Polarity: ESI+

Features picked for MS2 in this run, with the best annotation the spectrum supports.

{"id": "F1", "precursor": 416.3368, "charge_state": "1+", "rt_seconds": 243, "data": [[416.338, 999, "precursor"], [102.091, 281, "C5H12NO+"], [81.070, 115, "C6H9+"], [95.086, 103, "C7H11+"], [99.080, 91, "C6H11O+"], [86.096, 81, "C5H12N+"], [70.065, 74, "C4H8N+"], [348.401, 65], [169.029, 63], [69.070, 61, "C5H9+"], [71.086, 57, "C5H11+"], [127.111, 56, "C8H15O+"], [97.065, 52, "C6H9O+"], [84.081, 52, "C5H10N+"]]}
Ion formula probably C23H46NO5+.

{"id": "F2", "precursor": 405.2637, "charge_state": "1+", "rt_seconds": 261, "data": [[351.233, 999, "C24H31O2+ (3 H2O lost)"], [369.243, 607, "C24H33O3+ (2 H2O lost)"], [323.237, 488, "C23H31O+ (CH6O4 lost)"], [305.226, 432, "C23H29+"], [387.254, 303, "C24H35O4+ (H2O lost)"], [333.221, 195, "C24H29O+ (H8O4 lost)"], [195.117, 126, "C15H15+"], [243.139, 122, "C16H19O2+"], [159.117, 119, "C12H15+"], [352.236, 118], [223.149, 101], [209.133, 93, "C16H17+"], [197.132, 93, "C15H17+"], [211.149, 81, "C16H19+"]]}
C24H36O5, seen as [M+H]+. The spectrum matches 3a-7,12-diketo-cholanic-acid, CC(CCC(=O)O)C1CCC2C3C(=O)CC4CC(O)CCC4(C)C3CC(=O)C12C (MSI level 2). Belongs to Steroids and steroid derivatives.

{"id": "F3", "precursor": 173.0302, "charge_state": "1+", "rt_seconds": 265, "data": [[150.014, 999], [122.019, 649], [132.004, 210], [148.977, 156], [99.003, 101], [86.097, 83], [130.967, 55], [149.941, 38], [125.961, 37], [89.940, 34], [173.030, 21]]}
Unassigned.
